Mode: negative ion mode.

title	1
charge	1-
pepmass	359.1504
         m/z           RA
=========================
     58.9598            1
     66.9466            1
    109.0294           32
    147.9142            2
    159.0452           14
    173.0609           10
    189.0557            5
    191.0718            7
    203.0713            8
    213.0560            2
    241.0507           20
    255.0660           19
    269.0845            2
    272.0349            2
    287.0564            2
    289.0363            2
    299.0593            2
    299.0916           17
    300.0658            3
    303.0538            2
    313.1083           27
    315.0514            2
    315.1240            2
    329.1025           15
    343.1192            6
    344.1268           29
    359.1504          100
Isolariciresinol, COc1cc(C2c3cc(O)c(OC)cc3CC(CO)C2CO)ccc1O or a close isomer (C20H24O6, [M-H]-). Confidence 0.98. CE 27.5.
Peak formulas, by exact mass: 109.0294: C6H5O2- | 159.0452: C10H7O2- | 173.0609: C11H9O2- | 189.0557: C11H9O3- | 191.0718: C11H11O3- | 203.0713: C12H11O3- | 213.0560: C13H9O3- | 241.0507: C14H9O4- | 255.0660: C15H11O4- | 287.0564: C15H11O6- (loss of C5H12) | 313.1083: C18H17O5- (loss of C2H6O) | 315.1240: C18H19O5- (loss of C2H4O) | 329.1025: C18H17O6- (loss of C2H6) | 343.1192: C19H19O6- (loss of CH4) | 344.1268: C19H20O6-• | 359.1504: C20H23O6- (precursor)
Possible structures for C20H24O6 [M-H]- (probability): Isolariciresinol, COc1cc(C2c3cc(O)c(OC)cc3CC(CO)C2CO)ccc1O: 0.13 | something else: 0.87

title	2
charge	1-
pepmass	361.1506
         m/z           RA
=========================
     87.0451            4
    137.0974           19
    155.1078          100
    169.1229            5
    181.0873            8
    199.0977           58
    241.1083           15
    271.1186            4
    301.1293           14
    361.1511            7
Composition C16H25O9-; not identified further. Confidence 1.00. CE 27.5.
Peak formulas, by exact mass: 87.0451: C4H7O2- | 137.0974: C9H13O- | 155.1078: C9H15O2- | 169.1229: C10H17O2- | 181.0873: C10H13O3- | 199.0977: C10H15O4- | 241.1083: C12H17O5- | 271.1186: C13H19O6- (loss of C3H6O3) | 301.1293: C14H21O7- (loss of C2H4O2) | 361.1511: C16H25O9- (precursor)

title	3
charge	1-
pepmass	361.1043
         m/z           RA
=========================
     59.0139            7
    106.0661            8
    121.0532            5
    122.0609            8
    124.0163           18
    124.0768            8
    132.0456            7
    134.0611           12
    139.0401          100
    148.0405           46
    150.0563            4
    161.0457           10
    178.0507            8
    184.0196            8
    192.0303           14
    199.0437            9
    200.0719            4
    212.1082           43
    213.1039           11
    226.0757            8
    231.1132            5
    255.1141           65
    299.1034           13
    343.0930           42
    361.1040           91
C17H17N2O7-; most likely C17H18N2O7 as [M-H]-. No structure assigned. Confidence 0.75. CE 27.5.
Peak formulas, by exact mass: 59.0139: C2H3O2- | 106.0661: C7H8N- | 122.0609: C7H8NO- | 124.0163: C6H4O3-• | 124.0768: C7H10NO- | 132.0456: C8H6NO- | 134.0611: C8H8NO- | 139.0401: C7H7O3- | 148.0405: C8H6NO2- | 150.0563: C8H8NO2- | 161.0457: C6H9O5- | 178.0507: C9H8NO3- | 192.0303: C9H6NO4- | 200.0719: C12H10NO2- | 212.1082: C14H14NO- | 213.1039: C13H13N2O- | 231.1132: C13H15N2O2- | 255.1141: C15H15N2O2- | 299.1034: C16H15N2O4- (loss of CH2O3) | 343.0930: C17H15N2O6- (loss of H2O) | 361.1040: C17H17N2O7- (precursor)

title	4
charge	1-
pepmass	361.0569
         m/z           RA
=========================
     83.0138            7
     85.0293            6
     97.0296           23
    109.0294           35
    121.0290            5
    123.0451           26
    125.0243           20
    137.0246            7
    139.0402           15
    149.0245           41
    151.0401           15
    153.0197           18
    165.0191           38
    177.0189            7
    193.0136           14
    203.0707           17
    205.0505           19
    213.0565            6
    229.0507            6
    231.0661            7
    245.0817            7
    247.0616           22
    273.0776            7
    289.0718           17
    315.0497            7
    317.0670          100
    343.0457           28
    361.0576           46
Composition C17H13O9-; not identified further. Confidence 1.00. CE 27.5.
Peak formulas, by exact mass: 83.0138: C4H3O2- | 85.0293: C4H5O2- | 97.0296: C5H5O2- | 109.0294: C6H5O2- | 121.0290: C7H5O2- | 123.0451: C7H7O2- | 125.0243: C6H5O3- | 137.0246: C7H5O3- | 139.0402: C7H7O3- | 149.0245: C8H5O3- | 151.0401: C8H7O3- | 153.0197: C7H5O4- | 165.0191: C8H5O4- | 177.0189: C9H5O4- | 193.0136: C9H5O5- | 205.0505: C11H9O4- | 213.0565: C13H9O3- | 229.0507: C13H9O4- | 231.0661: C13H11O4- | 245.0817: C14H13O4- | 247.0616: C13H11O5- | 273.0776: C15H13O5- (loss of C2O4) | 289.0718: C15H13O6- (loss of C2O3) | 317.0670: C16H13O7- (loss of CO2) | 343.0457: C17H11O8- (loss of H2O) | 361.0576: C17H13O9- (precursor)

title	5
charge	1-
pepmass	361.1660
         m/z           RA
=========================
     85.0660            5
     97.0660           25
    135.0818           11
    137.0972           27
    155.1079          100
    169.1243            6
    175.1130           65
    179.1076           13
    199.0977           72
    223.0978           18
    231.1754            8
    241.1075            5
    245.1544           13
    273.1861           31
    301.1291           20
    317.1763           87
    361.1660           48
C20H25O6-; most likely C20H26O6 as [M-H]-. No structure assigned. Confidence 0.98. CE 27.5.
Peak formulas, by exact mass: 85.0660: C5H9O- | 97.0660: C6H9O- | 135.0818: C9H11O- | 137.0972: C9H13O- | 155.1079: C9H15O2- | 169.1243: C10H17O2- | 175.1130: C12H15O- | 179.1076: C11H15O2- | 199.0977: C10H15O4- | 223.0978: C12H15O4- | 231.1754: C16H23O- | 241.1075: C12H17O5- | 245.1544: C16H21O2- | 273.1861: C18H25O2- (loss of C2O4) | 317.1763: C19H25O4- (loss of CO2) | 361.1660: C20H25O6- (precursor)

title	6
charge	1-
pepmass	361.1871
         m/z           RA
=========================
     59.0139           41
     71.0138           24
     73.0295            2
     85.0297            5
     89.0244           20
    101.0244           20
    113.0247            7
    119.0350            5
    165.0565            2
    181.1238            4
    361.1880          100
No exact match. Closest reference: 2-methylidene-4-[(2R,3R,4S,5S,6R)-3,4,5-trihydroxy-6-(hydroxymethyl)oxan-2-yl]oxybutanoic acid, C=C(CCOC1OC(CO)C(O)C(O)C1O)C(=O)O ([M-H]- 277.0929), shifted by +84.0939 (+C6H12). So [M-H]- of C17H30O8. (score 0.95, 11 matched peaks). CE 27.5.
Peak formulas, by exact mass: 59.0139: C2H3O2- | 71.0138: C3H3O2- | 73.0295: C3H5O2- | 85.0297: C4H5O2- | 89.0244: C3H5O3- | 101.0244: C4H5O3- | 113.0247: C5H5O3- | 119.0350: C4H7O4- | 165.0565: C9H9O3- | 181.1238: C11H17O2- | 361.1880: C17H29O8- (precursor)

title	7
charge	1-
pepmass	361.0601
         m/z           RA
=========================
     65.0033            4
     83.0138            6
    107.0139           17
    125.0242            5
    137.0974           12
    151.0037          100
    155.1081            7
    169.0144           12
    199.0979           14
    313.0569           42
Precursor ion composition C14H17O9S-; no structure assigned. CE 27.5.
Peak formulas, by exact mass: 65.0033: C4HO- | 83.0138: C4H3O2- | 125.0242: C6H5O3- | 137.0974: C9H13O- | 169.0144: C7H5O5- | 199.0979: C10H15O4- | 313.0569: C13H13O9- (loss of CH4S)

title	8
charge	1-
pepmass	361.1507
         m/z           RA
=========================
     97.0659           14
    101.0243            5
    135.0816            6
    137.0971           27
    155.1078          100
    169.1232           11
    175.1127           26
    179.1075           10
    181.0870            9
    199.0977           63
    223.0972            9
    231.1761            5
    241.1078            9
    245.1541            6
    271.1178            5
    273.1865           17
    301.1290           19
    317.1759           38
Composition C16H25O9-; not identified further. Confidence 0.99. CE 27.5.
Peak formulas, by exact mass: 97.0659: C6H9O- | 101.0243: C4H5O3- | 135.0816: C9H11O- | 137.0971: C9H13O- | 155.1078: C9H15O2- | 169.1232: C10H17O2- | 175.1127: C12H15O- | 179.1075: C11H15O2- | 181.0870: C10H13O3- | 199.0977: C10H15O4- | 223.0972: C12H15O4- | 241.1078: C12H17O5- | 301.1290: C14H21O7- (loss of C2H4O2)

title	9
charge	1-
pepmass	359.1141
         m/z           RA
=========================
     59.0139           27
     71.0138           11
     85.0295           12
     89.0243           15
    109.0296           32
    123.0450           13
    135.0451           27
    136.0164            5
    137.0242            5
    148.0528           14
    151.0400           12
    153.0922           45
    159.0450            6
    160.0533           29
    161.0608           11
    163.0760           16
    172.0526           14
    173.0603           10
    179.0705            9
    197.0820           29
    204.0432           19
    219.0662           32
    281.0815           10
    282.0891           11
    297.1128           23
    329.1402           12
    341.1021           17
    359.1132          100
Composition C19H19O7-; not identified further. Confidence 0.98. CE 27.5.
Peak formulas, by exact mass: 59.0139: C2H3O2- | 71.0138: C3H3O2- | 85.0295: C4H5O2- | 89.0243: C3H5O3- | 109.0296: C6H5O2- | 123.0450: C7H7O2- | 135.0451: C8H7O2- | 136.0164: C7H4O3-• | 137.0242: C7H5O3- | 148.0528: C9H8O2-• | 151.0400: C8H7O3- | 153.0922: C9H13O2- | 159.0450: C10H7O2- | 160.0533: C10H8O2-• | 161.0608: C10H9O2- | 163.0760: C10H11O2- | 172.0526: C11H8O2-• | 173.0603: C11H9O2- | 179.0705: C10H11O3- | 197.0820: C10H13O4- | 204.0432: C11H8O4-• | 219.0662: C12H11O4- | 281.0815: C17H13O4- (loss of C2H6O3) | 282.0891: C17H14O4-• | 297.1128: C18H17O4- (loss of CH2O3) | 359.1132: C19H19O7- (precursor)

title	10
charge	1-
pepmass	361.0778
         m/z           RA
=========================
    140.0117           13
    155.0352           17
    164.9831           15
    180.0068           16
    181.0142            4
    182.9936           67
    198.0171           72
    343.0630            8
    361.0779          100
C14H17O11-; most likely C14H18O11 as [M-H]-. No structure assigned. Likely class: Organooxygen compounds. Confidence 0.99. CE 27.5.
Peak formulas, by exact mass: 140.0117: C6H4O4-• | 155.0352: C7H7O4- | 181.0142: C8H5O5- | 198.0171: C8H6O6-• | 361.0779: C14H17O11- (precursor)

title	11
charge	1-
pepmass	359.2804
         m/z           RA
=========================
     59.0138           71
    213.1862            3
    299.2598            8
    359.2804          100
Ion formula probably C20H39O5-. Confidence 0.58. CE 27.5.
Peak formulas, by exact mass: 59.0138: C2H3O2- | 213.1862: C13H25O2- | 299.2598: C18H35O3- (loss of C2H4O2) | 359.2804: C20H39O5- (precursor)

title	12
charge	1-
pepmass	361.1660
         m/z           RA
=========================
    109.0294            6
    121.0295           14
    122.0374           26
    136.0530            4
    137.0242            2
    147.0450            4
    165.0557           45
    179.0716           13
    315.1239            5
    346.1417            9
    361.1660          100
C20H26O6, seen as [M-H]-. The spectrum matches Secoisolariciresinol, COc1cc(CC(CO)C(CO)Cc2ccc(O)c(OC)c2)ccc1O (MSI level 2). Compound class: Lignans, neolignans and related compounds / Dibenzylbutane lignans. CE 27.5.
Peak formulas, by exact mass: 109.0294: C6H5O2- | 121.0295: C7H5O2- (piece *c1ccc(O)c(OC)c1) | 122.0374: C7H6O2-• | 147.0450: C9H7O2- | 165.0557: C9H9O3- | 179.0716: C10H11O3- (piece *C(CO)Cc1ccc(O)c(OC)c1) | 315.1239: C18H19O5- (loss of C2H6O) | 346.1417: C19H22O6-• | 361.1660: C20H25O6- (precursor)

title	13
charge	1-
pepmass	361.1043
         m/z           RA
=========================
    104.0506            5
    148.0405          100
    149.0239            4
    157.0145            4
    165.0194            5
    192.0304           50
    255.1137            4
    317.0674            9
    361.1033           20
Ion formula probably C17H17N2O7-. Confidence 0.60. CE 27.5.
Peak formulas, by exact mass: 104.0506: C7H6N- | 148.0405: C8H6NO2- | 149.0239: C8H5O3- | 157.0145: C6H5O5- | 165.0194: C8H5O4- | 192.0304: C9H6NO4- | 255.1137: C15H15N2O2- | 317.0674: C16H13O7- (loss of CH4N2) | 361.1033: C17H17N2O7- (precursor)
Possible structures for C17H18N2O7 [M-H]- (probability): CCOC(=O)C1=C(C)NC(C)=C(C(=O)O)C1(O)c1cccc([N+](=O)[O-])c1 (in silico): 0.10 | something else: 0.90

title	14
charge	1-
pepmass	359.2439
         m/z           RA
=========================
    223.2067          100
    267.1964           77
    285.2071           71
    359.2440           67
Composition C19H35O6-; not identified further. Confidence 1.00. CE 27.5.
Peak formulas, by exact mass: 223.2067: C15H27O- | 267.1964: C16H27O3- (loss of C3H8O3) | 285.2071: C16H29O4- (loss of C3H6O2) | 359.2440: C19H35O6- (precursor)

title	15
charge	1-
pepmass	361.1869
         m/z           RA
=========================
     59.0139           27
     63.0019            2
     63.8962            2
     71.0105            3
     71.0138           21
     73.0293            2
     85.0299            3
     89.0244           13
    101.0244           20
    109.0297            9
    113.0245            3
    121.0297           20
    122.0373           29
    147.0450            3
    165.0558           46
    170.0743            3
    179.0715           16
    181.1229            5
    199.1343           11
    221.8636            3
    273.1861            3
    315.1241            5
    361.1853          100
C17H29O8-; most likely C17H30O8 as [M-H]-. No structure assigned. Confidence 0.96. CE 27.5.
Peak formulas, by exact mass: 59.0139: C2H3O2- | 71.0138: C3H3O2- | 73.0293: C3H5O2- | 85.0299: C4H5O2- | 89.0244: C3H5O3- | 101.0244: C4H5O3- | 109.0297: C6H5O2- | 113.0245: C5H5O3- | 121.0297: C7H5O2- | 122.0373: C7H6O2-• | 147.0450: C9H7O2- | 165.0558: C9H9O3- | 179.0715: C10H11O3- | 181.1229: C11H17O2- | 199.1343: C11H19O3- | 361.1853: C17H29O8- (precursor)

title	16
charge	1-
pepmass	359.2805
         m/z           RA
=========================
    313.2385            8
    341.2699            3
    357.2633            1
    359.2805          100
C20H39O5-; most likely C20H40O5 as [M-H]-. No structure assigned. Likely class: Fatty Acyls. Confidence 0.91. CE 27.5.
Peak formulas, by exact mass: 313.2385: C18H33O4- (loss of C2H6O) | 341.2699: C20H37O4- (loss of H2O) | 359.2805: C20H39O5- (precursor)
Possible structures for C20H40O5 [M-H]- (probability): 12-ethoxy-9,13-dihydroxyoctadecanoic acid, CCCCCC(O)C(CCC(O)CCCCCCCC(=O)O)OCC: 0.07 | 3,8,12,13-tetrahydroxy-10,14-dimethyloctadecanal, CCCCC(C)C(O)C(O)CC(C)CC(O)CCCCC(O)CC=O: 0.03 | something else: 0.90

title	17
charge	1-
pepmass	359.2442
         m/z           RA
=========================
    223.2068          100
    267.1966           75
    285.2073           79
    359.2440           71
Composition C19H35O6-; not identified further. Confidence 1.00. CE 27.5.
Peak formulas, by exact mass: 223.2068: C15H27O- | 267.1966: C16H27O3- (loss of C3H8O3) | 285.2073: C16H29O4- (loss of C3H6O2) | 359.2440: C19H35O6- (precursor)

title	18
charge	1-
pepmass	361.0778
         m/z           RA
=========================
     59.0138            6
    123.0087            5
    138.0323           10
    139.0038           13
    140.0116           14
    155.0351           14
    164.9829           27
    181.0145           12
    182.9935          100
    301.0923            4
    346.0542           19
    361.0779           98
C14H17O11-; most likely C14H18O11 as [M-H]-. No structure assigned. Likely class: Organooxygen compounds. Confidence 0.99. CE 27.5.
Peak formulas, by exact mass: 59.0138: C2H3O2- | 140.0116: C6H4O4-• | 155.0351: C7H7O4- | 181.0145: C8H5O5- | 346.0542: C13H14O11-• | 361.0779: C14H17O11- (precursor)

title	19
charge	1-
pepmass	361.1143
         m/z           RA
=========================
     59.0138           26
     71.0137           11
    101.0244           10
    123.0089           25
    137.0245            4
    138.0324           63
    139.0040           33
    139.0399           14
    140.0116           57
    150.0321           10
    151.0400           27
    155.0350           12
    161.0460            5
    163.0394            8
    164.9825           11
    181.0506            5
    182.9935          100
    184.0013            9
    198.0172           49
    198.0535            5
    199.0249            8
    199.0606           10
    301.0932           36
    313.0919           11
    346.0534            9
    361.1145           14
Composition C15H21O10-; not identified further. Confidence 0.99. CE 27.5.
Peak formulas, by exact mass: 59.0138: C2H3O2- | 71.0137: C3H3O2- | 101.0244: C4H5O3- | 137.0245: C7H5O3- | 138.0324: C7H6O3-• | 139.0399: C7H7O3- | 140.0116: C6H4O4-• | 151.0400: C8H7O3- | 155.0350: C7H7O4- | 161.0460: C6H9O5- | 163.0394: C9H7O3- | 181.0506: C9H9O4- | 198.0172: C8H6O6-• | 199.0249: C8H7O6- | 199.0606: C9H11O5- | 301.0932: C13H17O8- (loss of C2H4O2) | 361.1145: C15H21O10- (precursor)

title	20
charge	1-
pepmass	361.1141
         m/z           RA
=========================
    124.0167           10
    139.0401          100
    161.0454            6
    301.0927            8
Composition C15H21O10-; not identified further. Likely class: Organooxygen compounds. Confidence 1.00. CE 27.5.
Peak formulas, by exact mass: 124.0167: C6H4O3-• | 139.0401: C7H7O3- | 161.0454: C6H9O5- | 301.0927: C13H17O8- (loss of C2H4O2)

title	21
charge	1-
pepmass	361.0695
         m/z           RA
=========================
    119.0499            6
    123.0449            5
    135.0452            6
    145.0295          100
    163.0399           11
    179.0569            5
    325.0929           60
C15H18ClO8-; most likely C15H18O8 as [M+Cl]-. No structure assigned. Likely class: Cinnamic acids and derivatives. Confidence 0.97. CE 27.5.
Peak formulas, by exact mass: 119.0499: C8H7O- | 123.0449: C7H7O2- | 135.0452: C8H7O2- | 145.0295: C9H5O2- | 163.0399: C9H7O3- | 179.0569: C6H11O6- | 325.0929: C15H17O8- (loss of HCl)
Possible structures for C15H18O8 [M+Cl]- (probability): O=C(C=Cc1ccc(O)cc1)OC1C(O)OC(CO)C(O)C1O: 0.14 | O=C(C=Cc1ccc(O)cc1)OC1C(CO)OC(O)C(O)C1O: 0.10 | O=C(C=Cc1ccc(O)cc1)OC1C(O)C(O)C(O)C(O)C1O: 0.06 | 3-O-(cis-4-coumaroyl)-glucopyranose, O=C(C=Cc1ccc(O)cc1)OC1C(O)C(O)OC(CO)C1O: 0.05 | O=CC(OC(=O)C=Cc1ccc(O)cc1)C(O)C(O)C(O)CO: 0.03 | something else: 0.62

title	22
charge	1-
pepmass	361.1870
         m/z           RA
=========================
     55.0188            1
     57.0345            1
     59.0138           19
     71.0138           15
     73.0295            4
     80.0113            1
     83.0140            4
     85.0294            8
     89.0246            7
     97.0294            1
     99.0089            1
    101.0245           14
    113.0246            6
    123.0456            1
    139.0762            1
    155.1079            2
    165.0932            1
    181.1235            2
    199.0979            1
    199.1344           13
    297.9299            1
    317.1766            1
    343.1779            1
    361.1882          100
C17H29O8-; most likely C17H30O8 as [M-H]-. No structure assigned. Confidence 0.98. CE 27.5.
Peak formulas, by exact mass: 55.0188: C3H3O- | 57.0345: C3H5O- | 59.0138: C2H3O2- | 71.0138: C3H3O2- | 73.0295: C3H5O2- | 83.0140: C4H3O2- | 85.0294: C4H5O2- | 89.0246: C3H5O3- | 97.0294: C5H5O2- | 99.0089: C4H3O3- | 101.0245: C4H5O3- | 113.0246: C5H5O3- | 123.0456: C7H7O2- | 139.0762: C8H11O2- | 155.1079: C9H15O2- | 165.0932: C10H13O2- | 181.1235: C11H17O2- | 199.0979: C10H15O4- | 199.1344: C11H19O3- | 361.1882: C17H29O8- (precursor)

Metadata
Study organism: Taxus wallichiana var. chinensis
MS platform: Q Exactive
Dataset: Reference metabolome of Taxus wallichiana var. chinensis, several tissues, redundant spectra removed
